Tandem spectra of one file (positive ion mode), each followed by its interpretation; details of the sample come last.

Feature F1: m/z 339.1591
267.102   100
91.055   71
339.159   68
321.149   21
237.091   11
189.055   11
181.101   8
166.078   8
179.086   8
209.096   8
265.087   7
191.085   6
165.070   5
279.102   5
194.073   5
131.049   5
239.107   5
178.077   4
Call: The ion is C21H23O4+. Estimated probability 1.00. CE 27.5.
Annotated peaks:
  91.055 C7H7+
  131.049 C9H7O+
  165.070 C13H9+
  179.086 C14H11+
  181.101 C14H13+
  189.055 C11H9O3+
  191.085 C15H11+
  209.096 C15H13O+
  237.091 C16H13O2+
  239.107 C16H15O2+
  265.087 C17H13O3+ (C4H10O lost)
  267.102 C17H15O3+ (C4H8O lost)
  279.102 C18H15O3+ (C3H8O lost)
  321.149 C21H21O3+ (H2O lost)
  339.159 precursor

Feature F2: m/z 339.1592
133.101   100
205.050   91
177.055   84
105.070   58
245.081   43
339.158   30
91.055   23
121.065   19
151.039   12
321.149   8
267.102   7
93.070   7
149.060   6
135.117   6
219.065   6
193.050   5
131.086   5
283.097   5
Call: The ion is C21H23O4+. Estimated probability 0.97. CE 27.5.
Annotated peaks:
  91.055 C7H7+
  93.070 C7H9+
  105.070 C8H9+
  121.065 C8H9O+
  131.086 C10H11+
  133.101 C10H13+
  135.117 C10H15+
  149.060 C9H9O2+
  151.039 C8H7O3+
  177.055 C10H9O3+
  193.050 C10H9O4+
  205.050 C11H9O4+
  219.065 C12H11O4+
  245.081 C14H13O4+ (C7H10 lost)
  267.102 C17H15O3+ (C4H8O lost)
  283.097 C17H15O4+ (C4H8 lost)
  321.149 C21H21O3+ (H2O lost)
  339.158 precursor

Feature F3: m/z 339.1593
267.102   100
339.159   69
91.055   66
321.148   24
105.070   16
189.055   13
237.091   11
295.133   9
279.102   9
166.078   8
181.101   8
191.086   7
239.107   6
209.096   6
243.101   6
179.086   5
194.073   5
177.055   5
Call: The ion is C21H23O4+. Class: Stilbenes. Estimated probability 1.00. CE 27.5.
Annotated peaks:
  91.055 C7H7+
  105.070 C8H9+
  177.055 C10H9O3+
  179.086 C14H11+
  181.101 C14H13+
  189.055 C11H9O3+
  191.086 C15H11+
  209.096 C15H13O+
  237.091 C16H13O2+
  239.107 C16H15O2+
  243.101 C15H15O3+ (C6H8O lost)
  267.102 C17H15O3+ (C4H8O lost)
  279.102 C18H15O3+ (C3H8O lost)
  295.133 C19H19O3+ (C2H4O lost)
  321.148 C21H21O3+ (H2O lost)
  339.159 precursor

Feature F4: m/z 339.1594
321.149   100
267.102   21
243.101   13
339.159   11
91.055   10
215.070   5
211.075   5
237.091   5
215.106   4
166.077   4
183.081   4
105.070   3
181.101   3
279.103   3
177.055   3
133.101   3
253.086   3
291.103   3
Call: The ion is C21H23O4+. Estimated probability 1.00. CE 27.5.
Annotated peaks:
  91.055 C7H7+
  211.075 C14H11O2+
  215.070 C13H11O3+
  215.106 C14H15O2+
  237.091 C16H13O2+
  243.101 C15H15O3+ (C6H8O lost)
  267.102 C17H15O3+ (C4H8O lost)
  321.149 C21H21O3+ (H2O lost)
  339.159 precursor

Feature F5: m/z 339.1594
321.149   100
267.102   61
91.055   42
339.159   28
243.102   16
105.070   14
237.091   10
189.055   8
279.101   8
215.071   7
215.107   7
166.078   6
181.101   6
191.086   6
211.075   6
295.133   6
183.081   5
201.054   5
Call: Ion C21H23O4+, likely [M+H]+ of C21H22O4; structure open. Estimated probability 0.78. CE 27.5.
Candidates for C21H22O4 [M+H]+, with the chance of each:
  3-hydroxy-5-methoxy-6-prenylstilbene-2-carboxylic acid, COc1cc(O)c(C(=O)O)c(C=Cc2ccccc2)c1CC=C(C)C, p=7%
  C=C(C)C1Cc2c(OC)cc(CCc3ccccc3)c(C(=O)O)c2O1 (in silico), p=7%
  COc1cc(CCc2ccccc2)c(C(=O)O)c2c1CC=C(C)CO2 (in silico), p=3%
  none of these, p=83%
Annotated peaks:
  91.055 C7H7+
  105.070 C8H9+
  181.101 C14H13+
  183.081 C13H11O+
  189.055 C11H9O3+
  191.086 C15H11+
  201.054 C12H9O3+
  211.075 C14H11O2+
  215.071 C13H11O3+
  215.107 C14H15O2+
  237.091 C16H13O2+
  243.102 C15H15O3+ (C6H8O lost)
  267.102 C17H15O3+ (C4H8O lost)
  279.101 C18H15O3+ (C3H8O lost)
  295.133 C19H19O3+ (C2H4O lost)
  321.149 C21H21O3+ (H2O lost)
  339.159 precursor

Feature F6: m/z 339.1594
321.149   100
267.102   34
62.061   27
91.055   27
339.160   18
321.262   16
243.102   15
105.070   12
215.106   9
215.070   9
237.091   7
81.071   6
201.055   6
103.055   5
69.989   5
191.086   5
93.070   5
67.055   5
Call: The ion is C21H23O4+. Estimated probability 1.00. CE 27.5.
Annotated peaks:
  67.055 C5H7+
  81.071 C6H9+
  91.055 C7H7+
  93.070 C7H9+
  103.055 C8H7+
  105.070 C8H9+
  191.086 C15H11+
  201.055 C12H9O3+
  215.070 C13H11O3+
  237.091 C16H13O2+
  243.102 C15H15O3+ (C6H8O lost)
  267.102 C17H15O3+ (C4H8O lost)
  321.149 C21H21O3+ (H2O lost)
  339.160 precursor

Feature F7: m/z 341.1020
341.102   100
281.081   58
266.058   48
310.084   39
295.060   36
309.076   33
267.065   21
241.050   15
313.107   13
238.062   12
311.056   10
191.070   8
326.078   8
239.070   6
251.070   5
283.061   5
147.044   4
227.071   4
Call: The ion is C19H17O6+. Estimated probability 1.00. CE 27.5.
Annotated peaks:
  147.044 C9H7O2+
  191.070 C11H11O3+
  227.071 C14H11O3+
  238.062 C15H10O3+•
  239.070 C15H11O3+
  241.050 C14H9O4+
  251.070 C16H11O3+ (C3H6O3 lost)
  266.058 C16H10O4+•
  267.065 C16H11O4+ (C3H6O2 lost)
  281.081 C17H13O4+ (C2H4O2 lost)
  283.061 C16H11O5+ (C3H6O lost)
  295.060 C17H11O5+ (C2H6O lost)
  309.076 C18H13O5+ (CH4O lost)
  310.084 C18H14O5+•
  311.056 C17H11O6+ (C2H6 lost)
  313.107 C18H17O5+ (CO lost)
  326.078 C18H14O6+•
  341.102 precursor

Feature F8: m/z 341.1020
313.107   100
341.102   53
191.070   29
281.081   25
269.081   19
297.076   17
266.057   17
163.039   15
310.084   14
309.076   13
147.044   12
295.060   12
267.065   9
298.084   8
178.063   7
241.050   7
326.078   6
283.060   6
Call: The ion is C19H17O6+. Estimated probability 1.00. CE 27.5.
Annotated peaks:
  147.044 C9H7O2+
  163.039 C9H7O3+
  191.070 C11H11O3+
  241.050 C14H9O4+
  266.057 C16H10O4+•
  267.065 C16H11O4+ (C3H6O2 lost)
  269.081 C16H13O4+ (C3H4O2 lost)
  281.081 C17H13O4+ (C2H4O2 lost)
  283.060 C16H11O5+ (C3H6O lost)
  295.060 C17H11O5+ (C2H6O lost)
  297.076 C17H13O5+ (C2H4O lost)
  309.076 C18H13O5+ (CH4O lost)
  310.084 C18H14O5+•
  313.107 C18H17O5+ (CO lost)
  341.102 precursor

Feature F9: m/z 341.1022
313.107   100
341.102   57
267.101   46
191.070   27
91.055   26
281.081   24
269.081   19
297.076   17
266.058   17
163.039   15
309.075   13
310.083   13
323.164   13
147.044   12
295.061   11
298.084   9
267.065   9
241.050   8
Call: The ion is C19H17O6+. Estimated probability 1.00. CE 27.5.
Annotated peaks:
  91.055 C7H7+
  147.044 C9H7O2+
  163.039 C9H7O3+
  191.070 C11H11O3+
  241.050 C14H9O4+
  266.058 C16H10O4+•
  267.065 C16H11O4+ (C3H6O2 lost)
  267.101 C17H15O3+ (C2H2O3 lost)
  269.081 C16H13O4+ (C3H4O2 lost)
  281.081 C17H13O4+ (C2H4O2 lost)
  295.061 C17H11O5+ (C2H6O lost)
  297.076 C17H13O5+ (C2H4O lost)
  309.075 C18H13O5+ (CH4O lost)
  310.083 C18H14O5+•
  313.107 C18H17O5+ (CO lost)
  341.102 precursor

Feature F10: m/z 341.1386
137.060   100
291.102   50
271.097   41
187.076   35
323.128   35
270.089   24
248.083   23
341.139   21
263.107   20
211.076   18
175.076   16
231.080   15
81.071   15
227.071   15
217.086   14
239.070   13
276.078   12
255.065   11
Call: The ion is C20H21O5+. Estimated probability 1.00. CE 27.5.
Annotated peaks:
  81.071 C6H9+
  137.060 C8H9O2+
  175.076 C11H11O2+
  187.076 C12H11O2+
  211.076 C14H11O2+
  217.086 C13H13O3+
  227.071 C14H11O3+
  231.080 C17H11O+
  239.070 C15H11O3+
  248.083 C17H12O2+•
  255.065 C15H11O4+ (C5H10O lost)
  263.107 C18H15O2+ (C2H6O3 lost)
  270.089 C16H14O4+•
  271.097 C16H15O4+ (C4H6O lost)
  276.078 C18H12O3+•
  291.102 C19H15O3+ (CH6O2 lost)
  323.128 C20H19O4+ (H2O lost)
  341.139 precursor

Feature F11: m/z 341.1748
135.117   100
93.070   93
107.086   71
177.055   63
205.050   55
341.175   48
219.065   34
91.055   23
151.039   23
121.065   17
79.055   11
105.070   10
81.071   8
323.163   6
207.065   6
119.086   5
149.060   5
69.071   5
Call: The ion is C21H25O4+. Estimated probability 1.00. CE 27.5.
Annotated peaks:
  69.071 C5H9+
  79.055 C6H7+
  81.071 C6H9+
  91.055 C7H7+
  93.070 C7H9+
  105.070 C8H9+
  107.086 C8H11+
  119.086 C9H11+
  121.065 C8H9O+
  135.117 C10H15+
  149.060 C9H9O2+
  151.039 C8H7O3+
  177.055 C10H9O3+
  205.050 C11H9O4+
  207.065 C11H11O4+
  219.065 C12H11O4+
  341.175 precursor

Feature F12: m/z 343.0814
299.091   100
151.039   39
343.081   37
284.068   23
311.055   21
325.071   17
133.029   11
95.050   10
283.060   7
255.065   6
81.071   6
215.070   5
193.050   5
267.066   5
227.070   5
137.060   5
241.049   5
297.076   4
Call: The ion is C18H15O7+. Estimated probability 1.00. CE 27.5.
Annotated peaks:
  81.071 C6H9+
  95.050 C6H7O+
  133.029 C8H5O2+
  137.060 C8H9O2+
  151.039 C8H7O3+
  193.050 C10H9O4+
  215.070 C13H11O3+
  227.070 C14H11O3+
  241.049 C14H9O4+
  255.065 C15H11O4+ (C3H4O3 lost)
  267.066 C16H11O4+ (C2H4O3 lost)
  283.060 C16H11O5+ (C2H4O2 lost)
  284.068 C16H12O5+•
  297.076 C17H13O5+ (CH2O2 lost)
  299.091 C17H15O5+ (CO2 lost)
  311.055 C17H11O6+ (CH4O lost)
  325.071 C18H13O6+ (H2O lost)
  343.081 precursor

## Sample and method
Source given for the study: Amorpha fruticosa
Acquired on: Q Exactive
Data set: Reference metabolome of Amorpha fruticosa, several tissues, redundant spectra removed
